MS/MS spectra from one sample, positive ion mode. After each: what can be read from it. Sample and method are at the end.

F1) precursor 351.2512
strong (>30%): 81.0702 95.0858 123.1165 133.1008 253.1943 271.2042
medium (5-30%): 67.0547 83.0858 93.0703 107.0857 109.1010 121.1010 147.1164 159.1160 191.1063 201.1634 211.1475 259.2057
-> Ion C21H35O4+, likely [M+H]+ of C21H34O4; structure open. Estimated probability 0.84. Retention 9.1 min.
Assigned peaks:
271.2042 = C19H27O+
259.2057 = C18H27O+
253.1943 = C19H25+
201.1634 = C15H21+
191.1063 = C12H15O2+
159.1160 = C12H15+
147.1164 = C11H15+
133.1008 = C10H13+
123.1165 = C9H15+
121.1010 = C9H13+
109.1010 = C8H13+
107.0857 = C8H11+
95.0858 = C7H11+
93.0703 = C7H9+
83.0858 = C6H11+
81.0702 = C6H9+
67.0547 = C5H7+

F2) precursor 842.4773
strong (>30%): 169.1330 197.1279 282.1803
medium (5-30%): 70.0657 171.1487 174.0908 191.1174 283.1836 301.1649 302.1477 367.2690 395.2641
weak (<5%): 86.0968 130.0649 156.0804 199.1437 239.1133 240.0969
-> Unassigned. Retention 9.2 min.

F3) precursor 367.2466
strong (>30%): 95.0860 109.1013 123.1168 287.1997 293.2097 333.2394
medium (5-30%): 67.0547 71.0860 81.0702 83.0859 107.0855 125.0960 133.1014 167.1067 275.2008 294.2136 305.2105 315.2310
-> The ion is C21H35O5+. Estimated probability 0.95. Retention 9.1 min.
Assigned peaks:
305.2105 = C19H29O3+
293.2097 = C18H29O3+
287.1997 = C19H27O2+
275.2008 = C18H27O2+
167.1067 = C10H15O2+
133.1014 = C10H13+
125.0960 = C8H13O+
123.1168 = C9H15+
109.1013 = C8H13+
107.0855 = C8H11+
95.0860 = C7H11+
83.0859 = C6H11+
81.0702 = C6H9+
71.0860 = C5H11+
67.0547 = C5H7+

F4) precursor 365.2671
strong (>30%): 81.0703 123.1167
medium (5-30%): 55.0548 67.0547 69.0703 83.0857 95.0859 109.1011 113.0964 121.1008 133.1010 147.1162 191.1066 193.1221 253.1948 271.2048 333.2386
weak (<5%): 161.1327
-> The ion is C22H37O4+. Estimated probability 0.99. Retention 9.7 min.
Assigned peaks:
271.2048 = C19H27O+
253.1948 = C19H25+
193.1221 = C12H17O2+
191.1066 = C12H15O2+
161.1327 = C12H17+
147.1162 = C11H15+
133.1010 = C10H13+
123.1167 = C9H15+
121.1008 = C9H13+
113.0964 = C7H13O+
109.1011 = C8H13+
95.0859 = C7H11+
83.0857 = C6H11+
81.0703 = C6H9+
69.0703 = C5H9+
67.0547 = C5H7+
55.0548 = C4H7+

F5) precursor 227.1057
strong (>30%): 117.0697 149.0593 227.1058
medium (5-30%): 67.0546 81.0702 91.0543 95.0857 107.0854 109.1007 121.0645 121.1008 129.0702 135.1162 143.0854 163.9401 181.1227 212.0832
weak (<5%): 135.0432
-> The ion is C15H15O2+. Estimated probability 0.97. Retention 9.4 min.
Assigned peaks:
227.1058 = precursor
212.0832 = C14H12O2+•
149.0593 = C9H9O2+
143.0854 = C11H11+
135.0432 = C8H7O2+
129.0702 = C10H9+
121.0645 = C8H9O+
117.0697 = C9H9+
107.0854 = C8H11+
95.0857 = C7H11+
91.0543 = C7H7+
81.0702 = C6H9+
67.0546 = C5H7+

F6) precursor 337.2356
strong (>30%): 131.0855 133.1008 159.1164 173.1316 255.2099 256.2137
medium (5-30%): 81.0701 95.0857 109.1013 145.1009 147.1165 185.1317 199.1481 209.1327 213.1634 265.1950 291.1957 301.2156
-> The ion is C20H33O4+. Estimated probability 1.00. Retention 9.6 min.
Assigned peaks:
301.2156 = C20H29O2+
291.1957 = C18H27O3+
265.1950 = C20H25+
255.2099 = C19H27+
185.1317 = C14H17+
173.1316 = C13H17+
159.1164 = C12H15+
147.1165 = C11H15+
145.1009 = C11H13+
133.1008 = C10H13+
131.0855 = C10H11+
109.1013 = C8H13+
95.0857 = C7H11+
81.0701 = C6H9+

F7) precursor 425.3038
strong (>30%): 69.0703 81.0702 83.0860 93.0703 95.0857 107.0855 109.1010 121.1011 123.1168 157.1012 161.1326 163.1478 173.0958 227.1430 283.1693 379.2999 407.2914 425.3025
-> The ion is C28H41O3+. Estimated probability 1.00. Retention 9.6 min.
Assigned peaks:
425.3025 = precursor
379.2999 = C27H39O+
283.1693 = C19H23O2+
227.1430 = C16H19O+
173.0958 = C12H13O+
163.1478 = C12H19+
161.1326 = C12H17+
157.1012 = C12H13+
123.1168 = C9H15+
121.1011 = C9H13+
109.1010 = C8H13+
107.0855 = C8H11+
95.0857 = C7H11+
93.0703 = C7H9+
83.0860 = C6H11+
81.0702 = C6H9+
69.0703 = C5H9+

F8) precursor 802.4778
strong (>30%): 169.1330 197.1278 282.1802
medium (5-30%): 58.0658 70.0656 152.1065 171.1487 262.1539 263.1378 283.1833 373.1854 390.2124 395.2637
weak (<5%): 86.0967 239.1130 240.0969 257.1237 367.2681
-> No confident match or formula. Retention 9.2 min.

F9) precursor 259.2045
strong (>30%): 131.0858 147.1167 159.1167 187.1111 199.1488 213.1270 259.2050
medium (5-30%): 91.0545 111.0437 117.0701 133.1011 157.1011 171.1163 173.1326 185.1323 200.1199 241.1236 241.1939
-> The ion is C18H27O+. Estimated probability 1.00. Retention 9.5 min.
Assigned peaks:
259.2050 = precursor
241.1939 = C18H25+
199.1488 = C15H19+
187.1111 = C13H15O+
185.1323 = C14H17+
173.1326 = C13H17+
171.1163 = C13H15+
159.1167 = C12H15+
157.1011 = C12H13+
147.1167 = C11H15+
133.1011 = C10H13+
131.0858 = C10H11+
117.0701 = C9H9+
91.0545 = C7H7+

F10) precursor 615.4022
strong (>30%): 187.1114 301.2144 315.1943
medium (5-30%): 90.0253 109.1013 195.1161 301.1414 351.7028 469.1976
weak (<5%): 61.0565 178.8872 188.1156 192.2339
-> No annotation. Retention 9.7 min.

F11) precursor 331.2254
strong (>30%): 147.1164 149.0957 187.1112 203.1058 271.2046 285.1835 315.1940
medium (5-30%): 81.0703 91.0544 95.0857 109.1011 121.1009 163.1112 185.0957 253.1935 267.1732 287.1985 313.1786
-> Ion C21H31O3+, likely [M+H]+ of C21H30O3; structure open. Estimated probability 0.96. Retention 9.6 min.
Assigned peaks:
315.1940 = C20H27O3+
285.1835 = C19H25O2+
271.2046 = C19H27O+
267.1732 = C19H23O+
203.1058 = C13H15O2+
187.1112 = C13H15O+
185.0957 = C13H13O+
163.1112 = C11H15O+
149.0957 = C10H13O+
147.1164 = C11H15+
121.1009 = C9H13+
109.1011 = C8H13+
95.0857 = C7H11+
91.0544 = C7H7+
81.0703 = C6H9+

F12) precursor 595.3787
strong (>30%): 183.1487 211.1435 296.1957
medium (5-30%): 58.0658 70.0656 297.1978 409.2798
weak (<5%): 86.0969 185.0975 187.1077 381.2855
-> Ion C29H51N6O7+, likely [M+H]+ of C29H50N6O7; structure open. Estimated probability 0.95. Retention 9.0 min.
Assigned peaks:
409.2798 = C21H37N4O4+
296.1957 = C15H26N3O3+
211.1435 = C11H19N2O2+
187.1077 = C8H15N2O3+
183.1487 = C10H19N2O+
86.0969 = C5H12N+
70.0656 = C4H8N+
58.0658 = C3H8N+

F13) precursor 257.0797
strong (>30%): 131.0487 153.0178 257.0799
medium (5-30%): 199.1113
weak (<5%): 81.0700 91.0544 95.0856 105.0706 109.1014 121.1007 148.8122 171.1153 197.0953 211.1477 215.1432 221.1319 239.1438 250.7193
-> The ion is C15H13O4+. Possibly formed in the source. Estimated probability 1.00. Retention 9.2 min.
Assigned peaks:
257.0799 = precursor
153.0178 = C7H5O4+
131.0487 = C9H7O+
105.0706 = C8H9+
91.0544 = C7H7+

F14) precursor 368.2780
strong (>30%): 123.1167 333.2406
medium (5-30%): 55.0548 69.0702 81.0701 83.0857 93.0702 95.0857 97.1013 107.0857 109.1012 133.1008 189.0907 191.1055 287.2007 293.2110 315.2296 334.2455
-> Ion C21H38NO4+, likely [M+NH4]+ of C21H34O4; structure open. Estimated probability 0.97. Retention 9.1 min.
Assigned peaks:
333.2406 = C21H33O3+
293.2110 = C18H29O3+
287.2007 = C19H27O2+
191.1055 = C12H15O2+
189.0907 = C12H13O2+
133.1008 = C10H13+
123.1167 = C9H15+
109.1012 = C8H13+
107.0857 = C8H11+
97.1013 = C7H13+
95.0857 = C7H11+
93.0702 = C7H9+
83.0857 = C6H11+
81.0701 = C6H9+
69.0702 = C5H9+
55.0548 = C4H7+

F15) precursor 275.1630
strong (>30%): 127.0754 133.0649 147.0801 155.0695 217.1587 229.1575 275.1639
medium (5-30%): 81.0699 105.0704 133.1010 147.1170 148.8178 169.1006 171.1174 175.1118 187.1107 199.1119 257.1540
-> The ion is C17H23O3+. Estimated probability 1.00. Retention 9.3 min.
Assigned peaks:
275.1639 = precursor
257.1540 = C17H21O2+
229.1575 = C16H21O+
217.1587 = C15H21O+
199.1119 = C14H15O+
187.1107 = C13H15O+
175.1118 = C12H15O+
171.1174 = C13H15+
169.1006 = C13H13+
155.0695 = C8H11O3+
147.1170 = C11H15+
147.0801 = C10H11O+
133.1010 = C10H13+
133.0649 = C9H9O+
127.0754 = C7H11O2+
105.0704 = C8H9+
81.0699 = C6H9+

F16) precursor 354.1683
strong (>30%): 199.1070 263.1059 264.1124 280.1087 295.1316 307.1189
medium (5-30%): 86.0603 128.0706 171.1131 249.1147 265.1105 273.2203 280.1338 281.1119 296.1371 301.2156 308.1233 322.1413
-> The ion is C21H24NO4+. Estimated probability 1.00. Retention 9.1 min.
Assigned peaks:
307.1189 = C19H17NO3+•
295.1316 = C19H19O3+
280.1338 = C18H18NO2+
280.1087 = C18H16O3+•
265.1105 = C17H15NO2+•
263.1059 = C18H15O2+
249.1147 = C17H15NO+•
128.0706 = C6H10NO2+
86.0603 = C4H8NO+

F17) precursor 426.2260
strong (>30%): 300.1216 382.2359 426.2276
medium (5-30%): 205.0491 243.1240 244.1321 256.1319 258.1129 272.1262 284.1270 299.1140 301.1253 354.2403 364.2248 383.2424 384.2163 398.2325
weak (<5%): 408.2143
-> Ion C25H32NO5+, likely [M+H]+ of C25H31NO5; structure open. Estimated probability 0.76. Retention 9.1 min.
Candidates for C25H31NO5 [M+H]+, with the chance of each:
7-(2-hydroxyethyl)-monascorubramine, CC=CC1=CC2=CC3=C(C(=O)CCCCCCC)C(=O)OC3(C)C(=O)C2=CN1CCO, p=48%
not listed, p=52%
Assigned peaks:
426.2276 = precursor
398.2325 = C24H32NO4+
384.2163 = C23H30NO4+
382.2359 = C24H32NO3+
300.1216 = C17H18NO4+
299.1140 = C17H17NO4+•
284.1270 = C17H18NO3+
258.1129 = C15H16NO3+
256.1319 = C16H18NO2+
244.1321 = C15H18NO2+
243.1240 = C15H17NO2+•
205.0491 = C11H9O4+

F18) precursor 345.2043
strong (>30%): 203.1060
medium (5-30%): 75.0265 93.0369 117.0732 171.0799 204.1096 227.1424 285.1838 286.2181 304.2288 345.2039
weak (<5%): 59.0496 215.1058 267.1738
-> Ion C21H29O4+, likely [M+H]+ of C21H28O4; structure open. Estimated probability 0.94. Retention 9.1 min.
Candidates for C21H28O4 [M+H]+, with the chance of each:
Methyl 15-hydroxy-7-oxodehydroabietate, COC(=O)C1(C)CCCC2(C)c3ccc(C(C)(C)O)cc3C(=O)CC12, p=44%
COC(=O)C1(C)CCCC2(C)c3cc(OC)c(C(C)=O)cc3CCC12, p=10%
COC(=O)C1(C)CCCC2(C)c3cc(O)c(C(C)C)cc3C(=O)CC12, p=5%
not listed, p=41%
Assigned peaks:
345.2039 = precursor
285.1838 = C19H25O2+
267.1738 = C19H23O+
227.1424 = C16H19O+
203.1060 = C13H15O2+
171.0799 = C12H11O+

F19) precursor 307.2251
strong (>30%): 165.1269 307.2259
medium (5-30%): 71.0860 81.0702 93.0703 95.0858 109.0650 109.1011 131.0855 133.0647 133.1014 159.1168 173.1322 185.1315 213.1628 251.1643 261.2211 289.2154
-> Ion C19H31O3+, likely [M+H]+ of C19H30O3; structure open. Estimated probability 0.84. Retention 9.6 min.
Assigned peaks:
307.2259 = precursor
289.2154 = C19H29O2+
261.2211 = C18H29O+
251.1643 = C15H23O3+
213.1628 = C16H21+
173.1322 = C13H17+
165.1269 = C11H17O+
159.1168 = C12H15+
133.1014 = C10H13+
133.0647 = C9H9O+
131.0855 = C10H11+
109.1011 = C8H13+
109.0650 = C7H9O+
95.0858 = C7H11+
93.0703 = C7H9+
81.0702 = C6H9+
71.0860 = C5H11+

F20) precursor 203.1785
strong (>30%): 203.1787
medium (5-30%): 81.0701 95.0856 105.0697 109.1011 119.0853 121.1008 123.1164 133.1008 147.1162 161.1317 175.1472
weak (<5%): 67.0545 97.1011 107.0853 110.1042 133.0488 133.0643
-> The ion is C15H23+. Estimated probability 1.00. Retention 9.0 min.
Assigned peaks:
203.1787 = precursor
175.1472 = C13H19+
161.1317 = C12H17+
147.1162 = C11H15+
133.1008 = C10H13+
123.1164 = C9H15+
121.1008 = C9H13+
119.0853 = C9H11+
109.1011 = C8H13+
107.0853 = C8H11+
105.0697 = C8H9+
97.1011 = C7H13+
95.0856 = C7H11+
81.0701 = C6H9+
67.0545 = C5H7+

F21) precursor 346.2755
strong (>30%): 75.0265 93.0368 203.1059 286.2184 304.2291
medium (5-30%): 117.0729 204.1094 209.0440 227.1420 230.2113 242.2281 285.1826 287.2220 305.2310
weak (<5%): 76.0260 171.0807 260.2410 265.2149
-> No confident match or formula. Retention 9.2 min.

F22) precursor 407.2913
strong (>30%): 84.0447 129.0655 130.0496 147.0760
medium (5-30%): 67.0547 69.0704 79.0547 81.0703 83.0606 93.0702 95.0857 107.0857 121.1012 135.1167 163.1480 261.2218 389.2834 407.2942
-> Ion C23H39N2O4+, likely [M+H]+ of C23H38N2O4; structure open. Estimated probability 0.94. Retention 9.6 min.
Assigned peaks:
407.2942 = precursor
261.2218 = C18H29O+
163.1480 = C12H19+
147.0760 = C5H11N2O3+
135.1167 = C10H15+
130.0496 = C5H8NO3+
129.0655 = C5H9N2O2+
121.1012 = C9H13+
107.0857 = C8H11+
95.0857 = C7H11+
93.0702 = C7H9+
84.0447 = C4H6NO+
83.0606 = C4H7N2+
81.0703 = C6H9+
79.0547 = C6H7+
69.0704 = C5H9+
67.0547 = C5H7+

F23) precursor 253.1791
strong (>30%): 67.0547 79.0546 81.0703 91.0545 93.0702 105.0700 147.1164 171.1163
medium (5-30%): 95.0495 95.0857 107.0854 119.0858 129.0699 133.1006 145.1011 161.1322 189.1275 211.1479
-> The ion is C15H25O3+. Estimated probability 1.00. Retention 9.6 min.
Assigned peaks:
189.1275 = C13H17O+
171.1163 = C13H15+
161.1322 = C12H17+
147.1164 = C11H15+
133.1006 = C10H13+
129.0699 = C10H9+
119.0858 = C9H11+
107.0854 = C8H11+
105.0700 = C8H9+
95.0857 = C7H11+
95.0495 = C6H7O+
93.0702 = C7H9+
91.0545 = C7H7+
81.0703 = C6H9+
79.0546 = C6H7+
67.0547 = C5H7+

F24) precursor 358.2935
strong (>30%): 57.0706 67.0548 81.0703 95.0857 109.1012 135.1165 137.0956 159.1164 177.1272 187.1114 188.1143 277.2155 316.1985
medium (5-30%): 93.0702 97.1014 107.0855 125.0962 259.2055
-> Ion C20H40NO4+, likely [M+NH4]+ of C20H36O4; structure open. Estimated probability 0.94. Retention 9.6 min.
Assigned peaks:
277.2155 = C18H29O2+
259.2055 = C18H27O+
187.1114 = C13H15O+
177.1272 = C12H17O+
159.1164 = C12H15+
137.0956 = C9H13O+
135.1165 = C10H15+
125.0962 = C8H13O+
109.1012 = C8H13+
107.0855 = C8H11+
97.1014 = C7H13+
95.0857 = C7H11+
93.0702 = C7H9+
81.0703 = C6H9+
67.0548 = C5H7+
57.0706 = C4H9+

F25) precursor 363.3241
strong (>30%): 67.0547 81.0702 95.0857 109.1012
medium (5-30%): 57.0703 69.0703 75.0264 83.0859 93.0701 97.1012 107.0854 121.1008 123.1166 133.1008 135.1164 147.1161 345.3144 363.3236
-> The ion is C24H43O2+. Estimated probability 1.00. Retention 9.6 min.
Assigned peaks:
363.3236 = precursor
345.3144 = C24H41O+
147.1161 = C11H15+
135.1164 = C10H15+
133.1008 = C10H13+
123.1166 = C9H15+
121.1008 = C9H13+
109.1012 = C8H13+
107.0854 = C8H11+
97.1012 = C7H13+
95.0857 = C7H11+
93.0701 = C7H9+
83.0859 = C6H11+
81.0702 = C6H9+
69.0703 = C5H9+
67.0547 = C5H7+
57.0703 = C4H9+

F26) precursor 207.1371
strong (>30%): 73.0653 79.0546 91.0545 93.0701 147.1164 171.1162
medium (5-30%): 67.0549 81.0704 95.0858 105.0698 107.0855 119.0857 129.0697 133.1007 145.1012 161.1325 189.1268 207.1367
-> The ion is C13H19O2+. Estimated probability 1.00. Retention 9.7 min.
Assigned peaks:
207.1367 = precursor
189.1268 = C13H17O+
171.1162 = C13H15+
161.1325 = C12H17+
147.1164 = C11H15+
145.1012 = C11H13+
133.1007 = C10H13+
129.0697 = C10H9+
119.0857 = C9H11+
107.0855 = C8H11+
105.0698 = C8H9+
95.0858 = C7H11+
93.0701 = C7H9+
91.0545 = C7H7+
81.0704 = C6H9+
79.0546 = C6H7+
73.0653 = C4H9O+
67.0549 = C5H7+

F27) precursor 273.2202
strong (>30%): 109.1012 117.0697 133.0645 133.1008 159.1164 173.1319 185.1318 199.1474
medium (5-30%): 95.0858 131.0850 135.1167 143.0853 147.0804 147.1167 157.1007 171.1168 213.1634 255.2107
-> Ion C19H29O+, likely [M+H]+ of C19H28O; structure open. Estimated probability 0.85. Retention 9.6 min.
Assigned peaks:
255.2107 = C19H27+
213.1634 = C16H21+
199.1474 = C15H19+
185.1318 = C14H17+
173.1319 = C13H17+
171.1168 = C13H15+
159.1164 = C12H15+
157.1007 = C12H13+
147.1167 = C11H15+
147.0804 = C10H11O+
143.0853 = C11H11+
135.1167 = C10H15+
133.1008 = C10H13+
133.0645 = C9H9O+
131.0850 = C10H11+
117.0697 = C9H9+
109.1012 = C8H13+
95.0858 = C7H11+

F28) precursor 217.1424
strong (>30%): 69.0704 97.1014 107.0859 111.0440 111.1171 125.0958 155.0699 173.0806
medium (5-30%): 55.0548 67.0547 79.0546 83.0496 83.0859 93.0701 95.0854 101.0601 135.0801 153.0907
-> The ion is C11H21O4+. Estimated probability 1.00. Retention 9.6 min.
Assigned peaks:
173.0806 = C8H13O4+
155.0699 = C8H11O3+
153.0907 = C9H13O2+
135.0801 = C9H11O+
125.0958 = C8H13O+
111.1171 = C8H15+
111.0440 = C6H7O2+
107.0859 = C8H11+
101.0601 = C5H9O2+
97.1014 = C7H13+
95.0854 = C7H11+
93.0701 = C7H9+
83.0859 = C6H11+
83.0496 = C5H7O+
79.0546 = C6H7+
69.0704 = C5H9+
67.0547 = C5H7+
55.0548 = C4H7+

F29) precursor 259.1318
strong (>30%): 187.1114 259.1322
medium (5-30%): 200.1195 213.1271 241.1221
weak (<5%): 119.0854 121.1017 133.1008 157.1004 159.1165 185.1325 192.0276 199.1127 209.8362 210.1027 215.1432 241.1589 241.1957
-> The ion is C16H19O3+. Estimated probability 1.00. Retention 9.5 min.
Assigned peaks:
259.1322 = precursor
241.1221 = C16H17O2+
215.1432 = C15H19O+
213.1271 = C15H17O+
200.1195 = C14H16O+•
187.1114 = C13H15O+
185.1325 = C14H17+
159.1165 = C12H15+
157.1004 = C12H13+
133.1008 = C10H13+
121.1017 = C9H13+
119.0854 = C9H11+

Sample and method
Listed for the study as a whole: Bacteria, Fungi
Mass spectrometer: Q Exactive Plus
Study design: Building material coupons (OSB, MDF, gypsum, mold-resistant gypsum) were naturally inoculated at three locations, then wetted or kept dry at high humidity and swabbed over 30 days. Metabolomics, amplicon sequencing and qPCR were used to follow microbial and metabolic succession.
This injection: setting: high humidity chamber (94% relative humidity); material: building material coupon swab
Title: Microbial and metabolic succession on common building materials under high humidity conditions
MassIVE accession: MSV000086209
